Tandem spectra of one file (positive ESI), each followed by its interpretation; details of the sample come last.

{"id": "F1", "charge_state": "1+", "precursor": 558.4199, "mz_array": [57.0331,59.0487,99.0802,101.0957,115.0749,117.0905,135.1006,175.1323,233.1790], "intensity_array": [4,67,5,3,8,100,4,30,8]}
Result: C27H56O10, seen as [M+NH4]+; assigned to PPG (9), CC(O)COC(C)COC(C)COC(C)COC(C)COC(C)COC(C)COC(C)COC(C)CO. Likely class: Organooxygen compounds. RT = 467 s.
Ranked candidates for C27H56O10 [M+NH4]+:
  PPG (9), CC(O)COC(C)COC(C)COC(C)COC(C)COC(C)COC(C)COC(C)COC(C)CO, p=0.95
  other, p=0.05
Peak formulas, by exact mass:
  57.0331 C3H5O+
  59.0487 C3H7O+
  99.0802 C6H11O+
  115.0749 C6H11O2+
  117.0905 C6H13O2+
  175.1323 C9H19O3+

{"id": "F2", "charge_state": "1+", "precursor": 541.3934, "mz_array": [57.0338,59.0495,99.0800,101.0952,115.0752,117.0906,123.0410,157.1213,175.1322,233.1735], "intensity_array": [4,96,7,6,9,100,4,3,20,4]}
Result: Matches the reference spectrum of PPG (9). Formula C27H56O10, ion [M+H]+, structure CC(O)COC(C)COC(C)COC(C)COC(C)COC(C)COC(C)COC(C)COC(C)CO. RT = 468 s.
Peak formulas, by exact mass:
  57.0338 C3H5O+
  59.0495 C3H7O+
  99.0800 C6H11O+
  101.0952 C6H13O+
  115.0752 C6H11O2+
  117.0906 C6H13O2+
  175.1322 C9H19O3+
  233.1735 C12H25O4+

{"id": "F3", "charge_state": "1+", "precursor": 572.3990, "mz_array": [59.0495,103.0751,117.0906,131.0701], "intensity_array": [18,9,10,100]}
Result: Likely formula C27H54O11 ([M+NH4]+, ion C27H58NO11+). Likely class: Organooxygen compounds. RT = 470 s.
Ranked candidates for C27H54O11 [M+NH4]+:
  CC(O)COC(C)COC(C)COC(C)COC(C)COC(C)COC(C)COC(C)COC(C)C(=O)O (in silico), p=0.21
  CC(O)COC(C)COC(C)COC(C)C(=O)OC(C)COC(C)COC(C)COC(C)COC(C)CO, p=0.06
  CC(O)COC(C)COC(C)COC(C)COC(C)COC(C)COC(C)COC(C)COCCC(=O)O, p=0.04
  other, p=0.69
Peak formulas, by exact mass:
  59.0495 C3H7O+
  103.0751 C5H11O2+
  117.0906 C6H13O2+
  131.0701 C6H11O3+

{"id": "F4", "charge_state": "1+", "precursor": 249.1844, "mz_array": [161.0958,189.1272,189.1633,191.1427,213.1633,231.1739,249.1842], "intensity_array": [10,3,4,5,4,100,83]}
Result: Likely formula C16H24O2 ([M+H]+, ion C16H25O2+). RT = 477 s.
Ranked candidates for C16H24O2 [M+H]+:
  CC1=C2CC3CC(CO)C(C)C2(CC1=O)C3(C)C, p=0.13
  CCCC1CCC2=C(CCC3(C)C2=CCC3O)O1, p=0.08
  CC1(C)CCCC2(C)C1=CC(=O)C1(C)OCCC21, p=0.04
  other, p=0.75
Peak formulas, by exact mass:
  161.0958 C11H13O+ loss of C5H12O
  189.1633 C14H21+ loss of C2H4O2
  191.1427 C13H19O+ loss of C3H6O
  231.1739 C16H23O+ loss of H2O
  249.1842 C16H25O2+ precursor

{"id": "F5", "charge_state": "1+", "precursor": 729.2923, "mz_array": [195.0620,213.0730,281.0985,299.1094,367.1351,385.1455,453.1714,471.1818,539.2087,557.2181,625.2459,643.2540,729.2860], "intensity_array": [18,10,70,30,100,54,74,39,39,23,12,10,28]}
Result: Likely formula C32H50O17 ([M+Na]+, ion C32H50NaO17+). Likely class: Carboxylic acids and derivatives. RT = 492 s.
Ranked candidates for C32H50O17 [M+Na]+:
  CC(O)CC(=O)OC(C)CC(=O)OC(C)CC(=O)OC(C)CC(=O)OC(C)CC(=O)OC(C)CC(=O)OC(C)CC(=O)OC(C)CC(=O)O (in silico), p=0.23
  other, p=0.77
Peak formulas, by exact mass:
  195.0620 C8H12NaO4+
  213.0730 C8H14NaO5+
  281.0985 C12H18NaO6+
  299.1094 C12H20NaO7+
  367.1351 C16H24NaO8+
  385.1455 C16H26NaO9+
  453.1714 C20H30NaO10+
  471.1818 C20H32NaO11+
  557.2181 C24H38NaO13+
  643.2540 C28H44NaO15+ loss of C4H6O2
  729.2860 C32H50NaO17+ precursor

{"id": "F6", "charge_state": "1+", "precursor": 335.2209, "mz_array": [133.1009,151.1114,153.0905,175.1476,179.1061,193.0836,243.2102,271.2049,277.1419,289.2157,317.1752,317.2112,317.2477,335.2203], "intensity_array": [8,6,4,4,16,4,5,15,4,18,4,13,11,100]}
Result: Composition C20H31O4+; not identified further. RT = 494 s.
Peak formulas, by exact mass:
  133.1009 C10H13+
  151.1114 C10H15O+
  153.0905 C9H13O2+
  175.1476 C13H19+
  179.1061 C11H15O2+
  243.2102 C18H27+ loss of C2H4O4
  271.2049 C19H27O+ loss of CH2O2 + H2O
  277.1419 C16H21O4+ loss of C4H10
  289.2157 C19H29O2+ loss of CH2O2
  317.2112 C20H29O3+ loss of H2O
  335.2203 C20H31O4+ precursor

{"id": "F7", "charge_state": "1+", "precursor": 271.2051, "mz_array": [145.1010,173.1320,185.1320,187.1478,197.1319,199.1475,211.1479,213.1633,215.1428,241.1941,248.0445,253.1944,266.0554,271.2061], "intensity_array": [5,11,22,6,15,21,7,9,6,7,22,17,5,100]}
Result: Composition C19H27O+; not identified further. RT = 494 s.
Peak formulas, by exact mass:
  145.1010 C11H13+
  173.1320 C13H17+ loss of C6H10O
  185.1320 C14H17+ loss of C5H10O
  187.1478 C14H19+ loss of C5H8O
  197.1319 C15H17+ loss of C4H10O
  199.1475 C15H19+ loss of C4H8O
  211.1479 C16H19+ loss of C3H8O
  213.1633 C16H21+ loss of C3H6O
  215.1428 C15H19O+ loss of C4H8
  241.1941 C18H25+ loss of CH2O
  253.1944 C19H25+ loss of H2O
  271.2061 C19H27O+ precursor

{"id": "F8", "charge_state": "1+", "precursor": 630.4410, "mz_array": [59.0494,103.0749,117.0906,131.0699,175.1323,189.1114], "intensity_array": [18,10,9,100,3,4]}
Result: Likely formula C30H60O12 ([M+NH4]+, ion C30H64NO12+). RT = 500 s.
Ranked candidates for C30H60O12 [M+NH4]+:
  CC(O)COC(C)COC(C)COC(C)COC(C)COC(C)COC(C)COC(C)COC(C)COC(C)C(=O)O (in silico), p=0.09
  CC(O)COC(C)COC(C)COC(C)COC(C)COC(C)COC(C)COC(C)COC(C)COCCC(=O)O, p=0.06
  other, p=0.85
Peak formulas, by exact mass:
  59.0494 C3H7O+
  103.0749 C5H11O2+
  117.0906 C6H13O2+
  131.0699 C6H11O3+

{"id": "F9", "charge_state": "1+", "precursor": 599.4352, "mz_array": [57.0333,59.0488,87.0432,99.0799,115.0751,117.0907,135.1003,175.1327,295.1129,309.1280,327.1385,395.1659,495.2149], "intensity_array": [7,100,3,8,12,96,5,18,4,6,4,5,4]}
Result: Neutral formula C30H62O11 ([M+H]+); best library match PPG (10), SMILES CC(O)COC(C)COC(C)COC(C)COC(C)COC(C)COC(C)COC(C)COC(C)COC(C)CO. RT = 501 s.
Peak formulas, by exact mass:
  57.0333 C3H5O+
  59.0488 C3H7O+
  99.0799 C6H11O+
  115.0751 C6H11O2+
  117.0907 C6H13O2+
  175.1327 C9H19O3+

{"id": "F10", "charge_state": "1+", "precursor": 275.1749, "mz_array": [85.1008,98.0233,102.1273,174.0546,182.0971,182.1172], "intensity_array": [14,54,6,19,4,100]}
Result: Likely formula C16H22N2O2 ([M+H]+, ion C16H23N2O2+). Likely class: Benzene and substituted derivatives. RT = 509 s.
Peak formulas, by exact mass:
  85.1008 C6H13+
  98.0233 C4H4NO2+
  102.1273 C6H16N+
  174.0546 C10H8NO2+
  182.1172 C10H16NO2+ loss of C6H7N

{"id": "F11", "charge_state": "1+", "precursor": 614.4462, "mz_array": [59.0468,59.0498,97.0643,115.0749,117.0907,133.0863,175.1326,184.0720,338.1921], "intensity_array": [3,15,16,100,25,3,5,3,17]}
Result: Likely formula C30H60O11 ([M+NH4]+, ion C30H64NO11+). Likely class: Organooxygen compounds. RT = 516 s.
Ranked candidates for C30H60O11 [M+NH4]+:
  CC(O)COC(C)COC(C)COC(C)COC(C)COC(C)COC(C)COC(C)COC(C)COCC1CO1 (in silico), p=0.13
  other, p=0.87
Peak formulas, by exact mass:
  59.0498 C3H7O+
  97.0643 C6H9O+
  115.0749 C6H11O2+
  117.0907 C6H13O2+
  175.1326 C9H19O3+

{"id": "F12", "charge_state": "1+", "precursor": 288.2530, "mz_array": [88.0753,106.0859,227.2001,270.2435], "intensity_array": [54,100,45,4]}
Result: Putatively Lauryl diethanolamide (C16H33NO3, [M+H]+): CCCCCCCCCCCC(=O)N(CCO)CCO The spectrum does not place double bonds or branches. (Lipids and lipid-like molecules / Fatty Acyls). RT = 517 s.
Peak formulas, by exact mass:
  88.0753 C4H10NO+
  106.0859 C4H12NO2+
  227.2001 C14H27O2+ loss of C2H7NO

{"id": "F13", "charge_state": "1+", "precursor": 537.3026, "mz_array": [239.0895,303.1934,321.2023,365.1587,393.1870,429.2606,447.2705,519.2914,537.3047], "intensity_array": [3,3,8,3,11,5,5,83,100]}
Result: Likely formula C27H46O9 ([M+Na]+, ion C27H46NaO9+). RT = 517 s.
Peak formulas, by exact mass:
  321.2023 C17H30NaO4+
  393.1870 C19H30NaO7+
  429.2606 C24H38NaO5+
  447.2705 C24H40NaO6+ loss of C3H6O3
  519.2914 C27H44NaO8+ loss of H2O
  537.3047 C27H46NaO9+ precursor

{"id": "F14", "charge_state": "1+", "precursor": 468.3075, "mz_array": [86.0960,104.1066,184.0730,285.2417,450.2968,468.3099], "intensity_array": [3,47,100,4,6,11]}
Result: [M+H]+ of LPC 14:0, C22H46NO7P (rule-based lipid annotation). RT = 518 s.
Peak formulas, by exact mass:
  104.1066 C5H14NO+
  184.0730 C5H15NO4P+
  285.2417 C17H33O3+
  450.2968 C22H45NO6P+ loss of H2O
  468.3099 C22H47NO7P+ precursor

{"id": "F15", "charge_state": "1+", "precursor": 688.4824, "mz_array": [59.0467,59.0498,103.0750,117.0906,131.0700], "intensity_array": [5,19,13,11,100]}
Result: Likely formula C33H66O13 ([M+NH4]+, ion C33H70NO13+). RT = 523 s.
Ranked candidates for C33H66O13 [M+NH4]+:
  CC(O)COC(C)COC(C)COC(C)COC(C)COC(C)COC(C)COC(C)COC(C)COC(C)COC(C)C(=O)O (in silico), p=0.12
  CC(O)COC(C)COC(C)COC(C)COC(C)COC(C)COC(C)COC(C)COC(C)COC(C)COCCC(=O)O, p=0.06
  other, p=0.82
Peak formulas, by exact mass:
  59.0498 C3H7O+
  103.0750 C5H11O2+
  117.0906 C6H13O2+
  131.0700 C6H11O3+

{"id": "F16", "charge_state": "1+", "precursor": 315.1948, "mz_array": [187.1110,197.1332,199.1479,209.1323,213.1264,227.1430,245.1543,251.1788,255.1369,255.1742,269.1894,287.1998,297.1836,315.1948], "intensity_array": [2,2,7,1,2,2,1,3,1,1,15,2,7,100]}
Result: Composition C20H27O3+; not identified further. RT = 528 s.
Peak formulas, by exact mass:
  187.1110 C13H15O+
  199.1479 C15H19+
  209.1323 C16H17+
  213.1264 C15H17O+
  227.1430 C16H19O+ loss of C4H8O2
  251.1788 C19H23+ loss of CH2O2 + H2O
  255.1369 C17H19O2+ loss of C3H8O
  255.1742 C18H23O+ loss of C2H4O2
  269.1894 C19H25O+ loss of CH2O2
  287.1998 C19H27O2+ loss of CO
  297.1836 C20H25O2+ loss of H2O
  315.1948 C20H27O3+ precursor

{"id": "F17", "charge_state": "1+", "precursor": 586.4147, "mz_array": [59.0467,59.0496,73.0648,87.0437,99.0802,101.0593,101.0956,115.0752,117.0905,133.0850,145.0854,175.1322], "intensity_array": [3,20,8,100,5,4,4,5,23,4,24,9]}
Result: Likely formula C28H56O11 ([M+NH4]+, ion C28H60NO11+). RT = 528 s.
Peak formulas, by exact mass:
  59.0496 C3H7O+
  73.0648 C4H9O+
  87.0437 C4H7O2+
  99.0802 C6H11O+
  101.0593 C5H9O2+
  115.0752 C6H11O2+
  117.0905 C6H13O2+
  145.0854 C7H13O3+
  175.1322 C9H19O3+

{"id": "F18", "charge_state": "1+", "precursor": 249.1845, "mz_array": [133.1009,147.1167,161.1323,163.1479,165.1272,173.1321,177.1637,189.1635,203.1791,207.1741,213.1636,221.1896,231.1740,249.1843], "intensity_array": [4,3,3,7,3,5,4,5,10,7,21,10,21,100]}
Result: Composition C16H25O2+; not identified further. RT = 529 s.
Peak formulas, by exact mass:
  133.1009 C10H13+
  147.1167 C11H15+
  161.1323 C12H17+ loss of C4H8O2
  163.1479 C12H19+ loss of C4H6O2
  165.1272 C11H17O+ loss of C5H8O
  173.1321 C13H17+ loss of C3H8O2
  177.1637 C13H21+ loss of C3H4O2
  189.1635 C14H21+ loss of C2H4O2
  203.1791 C15H23+ loss of CH2O2
  207.1741 C14H23O+ loss of C2H2O
  213.1636 C16H21+ loss of 2 H2O
  221.1896 C15H25O+ loss of CO
  231.1740 C16H23O+ loss of H2O
  249.1843 C16H25O2+ precursor

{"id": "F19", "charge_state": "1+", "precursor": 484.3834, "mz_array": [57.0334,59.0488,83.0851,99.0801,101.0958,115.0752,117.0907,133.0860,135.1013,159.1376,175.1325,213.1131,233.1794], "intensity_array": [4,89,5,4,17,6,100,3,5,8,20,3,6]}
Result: Likely formula C24H50O8 ([M+NH4]+, ion C24H54NO8+). Likely class: Organooxygen compounds. RT = 539 s.
Ranked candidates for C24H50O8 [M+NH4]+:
  CCCOC(C)COC(C)COC(C)COC(C)COC(C)COC(C)COC(C)CO, p=0.33
  CC(O)COC(C)COC(C)COC(C)COC(C)COC(C)COC(C)COC(C)C (in silico), p=0.13
  other, p=0.54
Peak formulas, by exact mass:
  57.0334 C3H5O+
  59.0488 C3H7O+
  83.0851 C6H11+
  99.0801 C6H11O+
  101.0958 C6H13O+
  115.0752 C6H11O2+
  117.0907 C6H13O2+
  135.1013 C6H15O3+
  159.1376 C9H19O2+
  175.1325 C9H19O3+

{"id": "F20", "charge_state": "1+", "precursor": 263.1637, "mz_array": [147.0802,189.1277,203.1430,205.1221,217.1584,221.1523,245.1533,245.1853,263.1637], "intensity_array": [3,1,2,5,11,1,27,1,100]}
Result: Composition C16H23O3+; not identified further. RT = 541 s.
Peak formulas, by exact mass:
  147.0802 C10H11O+
  203.1430 C14H19O+ loss of C2H4O2
  205.1221 C13H17O2+ loss of C3H6O
  217.1584 C15H21O+ loss of CH2O2
  245.1533 C16H21O2+ loss of H2O
  263.1637 C16H23O3+ precursor

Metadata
Source given for the study: environmental samples
Mass spectrometer: LTQ Orbitrap Elite
Material: sea spray aerosol on filter
Data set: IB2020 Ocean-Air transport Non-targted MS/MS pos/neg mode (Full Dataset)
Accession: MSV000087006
